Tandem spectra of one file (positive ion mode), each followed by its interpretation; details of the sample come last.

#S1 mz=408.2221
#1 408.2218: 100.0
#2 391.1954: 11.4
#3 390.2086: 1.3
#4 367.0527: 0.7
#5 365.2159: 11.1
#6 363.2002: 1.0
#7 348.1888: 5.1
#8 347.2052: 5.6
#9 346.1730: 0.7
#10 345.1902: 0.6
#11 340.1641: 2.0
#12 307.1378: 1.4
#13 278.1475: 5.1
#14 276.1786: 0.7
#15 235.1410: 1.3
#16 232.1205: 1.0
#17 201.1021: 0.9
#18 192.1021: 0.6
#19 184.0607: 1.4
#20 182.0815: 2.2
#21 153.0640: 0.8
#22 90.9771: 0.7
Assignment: C17H31N5NaO5+; most likely C17H31N5O5 as [M+Na]+. No structure assigned. Likely class: Carboxylic acids and derivatives. (p = 0.95). It comes off at 199 s.
Fragment ions: 408.2218: C17H31N5NaO5+ precursor; 391.1954: C17H28N4NaO5+ loss of NH3; 365.2159: C16H30N4NaO4+ loss of HNCO; 363.2002: C16H28N4NaO4+ loss of CH3NO; 348.1888: C16H27N3NaO4+ loss of CH4N2O; 347.2052: C16H28N4NaO3+ loss of CH3NO2; 346.1730: C16H25N3NaO4+ loss of CH6N2O; 345.1902: C16H26N4NaO3+ loss of CH5NO2; 307.1378: C12H20N4NaO4+; 276.1786: C12H23N5NaO+; 201.1021: C12H13N2O+; 192.1021: C11H14NO2+; 182.0815: C9H12NO3+; 153.0640: C5H10N2NaO2+

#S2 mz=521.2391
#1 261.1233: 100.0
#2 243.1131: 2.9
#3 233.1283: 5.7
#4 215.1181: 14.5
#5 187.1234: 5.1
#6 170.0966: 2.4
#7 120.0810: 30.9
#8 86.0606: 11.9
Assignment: Ion formula C28H33N4O6+; adduct and structure open. Likely class: Carboxylic acids and derivatives. (p = 1.00). It comes off at 191 s.
Fragment ions: 261.1233: C14H17N2O3+; 233.1283: C13H17N2O2+; 215.1181: C13H15N2O+; 187.1234: C12H15N2+; 120.0810: C8H10N+; 86.0606: C4H8NO+

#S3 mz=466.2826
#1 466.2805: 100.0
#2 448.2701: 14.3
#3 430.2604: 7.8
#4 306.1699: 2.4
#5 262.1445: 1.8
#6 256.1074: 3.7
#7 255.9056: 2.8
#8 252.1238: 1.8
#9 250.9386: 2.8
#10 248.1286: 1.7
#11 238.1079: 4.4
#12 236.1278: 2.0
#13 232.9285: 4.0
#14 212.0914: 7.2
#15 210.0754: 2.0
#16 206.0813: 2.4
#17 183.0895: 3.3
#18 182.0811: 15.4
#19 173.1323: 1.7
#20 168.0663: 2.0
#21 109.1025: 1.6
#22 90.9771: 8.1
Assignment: C25H40NO7+; most likely C25H39NO7 as [M+H]+. No structure assigned. (p = 0.95). It comes off at 202 s.
Fragment ions: 466.2805: C25H40NO7+ precursor; 448.2701: C25H38NO6+ loss of H2O; 430.2604: C25H36NO5+ loss of 2 H2O; 306.1699: C17H24NO4+; 262.1445: C15H20NO3+; 252.1238: C13H18NO4+; 248.1286: C14H18NO3+; 238.1079: C12H16NO4+; 236.1278: C13H18NO3+; 212.0914: C10H14NO4+; 210.0754: C10H12NO4+; 206.0813: C11H12NO3+; 183.0895: C9H13NO3+•; 182.0811: C9H12NO3+; 173.1323: C13H17+; 168.0663: C8H10NO3+

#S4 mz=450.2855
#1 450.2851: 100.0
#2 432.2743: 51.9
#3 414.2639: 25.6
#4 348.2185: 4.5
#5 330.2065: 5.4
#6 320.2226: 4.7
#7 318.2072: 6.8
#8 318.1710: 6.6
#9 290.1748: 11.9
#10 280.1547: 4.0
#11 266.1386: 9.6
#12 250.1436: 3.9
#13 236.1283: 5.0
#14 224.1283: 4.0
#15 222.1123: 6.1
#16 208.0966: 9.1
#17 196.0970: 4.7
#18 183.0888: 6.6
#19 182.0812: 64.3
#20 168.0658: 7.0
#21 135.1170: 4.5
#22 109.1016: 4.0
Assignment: Ion formula C25H40NO6+; adduct and structure open. Likely class: Prenol lipids. (p = 1.00). It comes off at 204 s.
Fragment ions: 450.2851: C25H40NO6+ precursor; 432.2743: C25H38NO5+ loss of H2O; 414.2639: C25H36NO4+ loss of 2 H2O; 348.2185: C20H30NO4+; 330.2065: C20H28NO3+; 320.2226: C19H30NO3+; 318.2072: C19H28NO3+; 318.1710: C18H24NO4+; 290.1748: C17H24NO3+; 280.1547: C15H22NO4+; 266.1386: C14H20NO4+; 250.1436: C14H20NO3+; 236.1283: C13H18NO3+; 224.1283: C12H18NO3+; 222.1123: C12H16NO3+; 208.0966: C11H14NO3+; 196.0970: C10H14NO3+; 183.0888: C9H13NO3+•; 182.0812: C9H12NO3+; 168.0658: C8H10NO3+; 135.1170: C10H15+; 109.1016: C8H13+

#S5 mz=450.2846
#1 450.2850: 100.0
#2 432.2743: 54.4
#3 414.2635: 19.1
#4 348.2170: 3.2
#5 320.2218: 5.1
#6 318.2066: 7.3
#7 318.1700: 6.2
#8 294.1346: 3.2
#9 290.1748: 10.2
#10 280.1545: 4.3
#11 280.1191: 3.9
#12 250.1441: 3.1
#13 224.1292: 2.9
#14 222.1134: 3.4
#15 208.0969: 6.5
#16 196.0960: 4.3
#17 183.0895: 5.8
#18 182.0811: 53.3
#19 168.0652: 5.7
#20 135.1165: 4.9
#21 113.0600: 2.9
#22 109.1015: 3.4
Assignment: Ion formula C25H40NO6+; adduct and structure open. Likely class: Prenol lipids. (p = 1.00). It comes off at 192 s.
Fragment ions: 450.2850: C25H40NO6+ precursor; 432.2743: C25H38NO5+ loss of H2O; 414.2635: C25H36NO4+ loss of 2 H2O; 348.2170: C20H30NO4+; 320.2218: C19H30NO3+; 318.2066: C19H28NO3+; 318.1700: C18H24NO4+; 294.1346: C15H20NO5+; 290.1748: C17H24NO3+; 280.1545: C15H22NO4+; 280.1191: C14H18NO5+; 250.1441: C14H20NO3+; 224.1292: C12H18NO3+; 222.1134: C12H16NO3+; 208.0969: C11H14NO3+; 196.0960: C10H14NO3+; 183.0895: C9H13NO3+•; 182.0811: C9H12NO3+; 168.0652: C8H10NO3+; 135.1165: C10H15+; 113.0600: C6H9O2+; 109.1015: C8H13+

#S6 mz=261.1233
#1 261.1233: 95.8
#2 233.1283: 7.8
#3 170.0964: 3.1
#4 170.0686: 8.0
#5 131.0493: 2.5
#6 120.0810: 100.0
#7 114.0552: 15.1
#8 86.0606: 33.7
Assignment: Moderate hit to cyclo(Phe-4-Hyp), O=C1NC(Cc2ccccc2)C(=O)N2CC(O)CC12; C14H16N2O3 as [M+H]+. The formula is firmer than the structure. The spectrum does not separate it from cyclo(-L-Phe-D-6-Hyp) (O=C1C(Cc2ccccc2)NC(=O)C2(O)CCCN12). Compound class: Organic acids and derivatives / Carboxylic acids and derivatives. It comes off at 198 s.
Fragment ions: 261.1233: C14H17N2O3+ precursor; 233.1283: C13H17N2O2+ loss of CO; 131.0493: C9H7O+; 120.0810: C8H10N+; 114.0552: C5H8NO2+

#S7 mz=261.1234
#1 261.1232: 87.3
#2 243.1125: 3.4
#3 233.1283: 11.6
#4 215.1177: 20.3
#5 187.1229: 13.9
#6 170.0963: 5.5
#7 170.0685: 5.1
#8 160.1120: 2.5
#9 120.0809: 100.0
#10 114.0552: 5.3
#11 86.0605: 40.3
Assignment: C14H16N2O3, [M+H]+: cyclo(-L-Phe-D-6-Hyp) or an isomer (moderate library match). O=C1C(Cc2ccccc2)NC(=O)C2(O)CCCN12. (Organic acids and derivatives / Carboxylic acids and derivatives). It comes off at 192 s.
Fragment ions: 261.1232: C14H17N2O3+ precursor; 215.1177: C13H15N2O+ loss of CH2O2; 187.1229: C12H15N2+ loss of C2H2O3; 170.0963: C12H12N+ loss of C2H5NO3; 160.1120: C11H14N+; 120.0809: C8H10N+; 114.0552: C5H8NO2+; 86.0605: C4H8NO+

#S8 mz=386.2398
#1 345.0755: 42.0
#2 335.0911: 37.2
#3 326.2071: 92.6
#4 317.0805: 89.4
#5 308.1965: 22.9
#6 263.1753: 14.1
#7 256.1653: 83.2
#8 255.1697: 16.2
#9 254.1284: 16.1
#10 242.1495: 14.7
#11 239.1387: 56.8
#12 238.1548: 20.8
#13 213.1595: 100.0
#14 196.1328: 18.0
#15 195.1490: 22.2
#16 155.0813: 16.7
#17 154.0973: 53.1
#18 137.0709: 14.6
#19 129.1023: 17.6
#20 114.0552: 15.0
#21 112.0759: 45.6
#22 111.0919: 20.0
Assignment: C17H32N5O5+; most likely C17H31N5O5 as [M+H]+. No structure assigned. Likely class: Carboxylic acids and derivatives. Another ion of the same compound would help confirm this. (p = 0.91). It comes off at 196 s.
Fragment ions: 326.2071: C16H28N3O4+ loss of CH4N2O; 308.1965: C16H26N3O3+ loss of CH6N2O2; 263.1753: C15H23N2O2+; 256.1653: C12H22N3O3+; 255.1697: C13H23N2O3+; 254.1284: C15H16N3O+; 242.1495: C11H20N3O3+; 239.1387: C12H19N2O3+; 238.1548: C12H20N3O2+; 213.1595: C11H21N2O2+; 196.1328: C11H18NO2+; 195.1490: C11H19N2O+; 155.0813: C7H11N2O2+; 154.0973: C7H12N3O+; 137.0709: C7H9N2O+; 129.1023: C6H13N2O+; 114.0552: C5H8NO2+; 112.0759: C6H10NO+; 111.0919: C6H11N2+

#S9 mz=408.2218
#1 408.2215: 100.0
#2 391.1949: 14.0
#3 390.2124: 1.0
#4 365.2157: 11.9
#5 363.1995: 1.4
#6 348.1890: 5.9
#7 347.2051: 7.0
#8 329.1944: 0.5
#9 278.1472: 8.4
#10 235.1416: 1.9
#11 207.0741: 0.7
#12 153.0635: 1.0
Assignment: C17H31N5NaO5+; most likely C17H31N5O5 as [M+Na]+. No structure assigned. Likely class: Carboxylic acids and derivatives. (p = 0.98). It comes off at 193 s.
Fragment ions: 408.2215: C17H31N5NaO5+ precursor; 391.1949: C17H28N4NaO5+ loss of NH3; 390.2124: C17H29N5NaO4+ loss of H2O; 365.2157: C16H30N4NaO4+ loss of HNCO; 363.1995: C16H28N4NaO4+ loss of CH3NO; 348.1890: C16H27N3NaO4+ loss of CH4N2O; 347.2051: C16H28N4NaO3+ loss of CH3NO2; 207.0741: C8H12N2NaO3+; 153.0635: C5H10N2NaO2+

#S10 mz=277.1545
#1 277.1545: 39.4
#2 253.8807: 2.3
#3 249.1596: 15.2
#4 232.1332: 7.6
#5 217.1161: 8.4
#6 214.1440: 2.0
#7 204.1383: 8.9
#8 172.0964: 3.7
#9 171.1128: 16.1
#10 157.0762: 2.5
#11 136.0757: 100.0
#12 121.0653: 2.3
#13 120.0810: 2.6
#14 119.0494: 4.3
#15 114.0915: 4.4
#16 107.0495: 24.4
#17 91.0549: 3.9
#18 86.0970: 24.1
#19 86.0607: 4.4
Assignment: Level 3: C15H20N2O3 | [M+H]+ | Cyclo(Tyr-Leu) or isomer | O=C1NC(Cc2ccc(O)cc2)C(=O)NC1CC(C)C. It comes off at 195 s.
Fragment ions: 277.1545: C15H21N2O3+ precursor; 249.1596: C14H21N2O2+ loss of CO; 232.1332: C14H18NO2+ loss of CH3NO; 204.1383: C13H18NO+ loss of C2H3NO2; 171.1128: C8H15N2O2+; 136.0757: C8H10NO+; 121.0653: C8H9O+; 119.0494: C8H7O+; 114.0915: C6H12NO+; 107.0495: C7H7O+; 91.0549: C7H7+; 86.0970: C5H12N+

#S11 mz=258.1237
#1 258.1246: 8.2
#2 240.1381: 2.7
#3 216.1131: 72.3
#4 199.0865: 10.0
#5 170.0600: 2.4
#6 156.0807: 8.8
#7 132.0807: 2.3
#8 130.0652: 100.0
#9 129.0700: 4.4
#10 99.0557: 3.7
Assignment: C14H16N3O2+; most likely C14H15N3O2 as [M+H]+. No structure assigned. (p = 0.88). It comes off at 193 s.
Fragment ions: 258.1246: C14H16N3O2+ precursor; 216.1131: C12H14N3O+ loss of C2H2O; 199.0865: C12H11N2O+ loss of C2H5NO; 156.0807: C11H10N+; 130.0652: C9H8N+; 129.0700: C10H9+

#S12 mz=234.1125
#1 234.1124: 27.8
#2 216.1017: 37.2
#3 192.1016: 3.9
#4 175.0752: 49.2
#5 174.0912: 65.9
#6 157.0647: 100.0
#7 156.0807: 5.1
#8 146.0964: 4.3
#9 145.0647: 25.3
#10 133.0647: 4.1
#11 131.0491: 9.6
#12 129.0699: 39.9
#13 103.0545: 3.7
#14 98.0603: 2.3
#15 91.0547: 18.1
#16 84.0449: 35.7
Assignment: Ion formula C13H16NO3+; adduct and structure open. (p = 1.00). It comes off at 192 s.
Fragment ions: 234.1124: C13H16NO3+ precursor; 216.1017: C13H14NO2+ loss of H2O; 175.0752: C11H11O2+ loss of C2H5NO; 174.0912: C11H12NO+ loss of C2H4O2; 157.0647: C11H9O+ loss of C2H7NO2; 156.0807: C11H10N+ loss of C2H6O3; 146.0964: C10H12N+ loss of C3H4O3; 145.0647: C10H9O+ loss of C3H7NO2; 133.0647: C9H9O+; 131.0491: C9H7O+; 129.0699: C10H9+; 91.0547: C7H7+; 84.0449: C4H6NO+

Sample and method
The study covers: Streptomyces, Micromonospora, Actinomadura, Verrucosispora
MS platform: Q Exactive
Preparation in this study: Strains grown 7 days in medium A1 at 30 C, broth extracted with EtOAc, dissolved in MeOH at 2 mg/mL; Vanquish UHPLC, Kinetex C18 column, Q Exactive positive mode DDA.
Run details: strain: PTE-034; medium: medium A1; time: 7 days; method: Q Exactive, C18, positive mode; extract: ethyl acetate; material: bacterial culture crude extract
Data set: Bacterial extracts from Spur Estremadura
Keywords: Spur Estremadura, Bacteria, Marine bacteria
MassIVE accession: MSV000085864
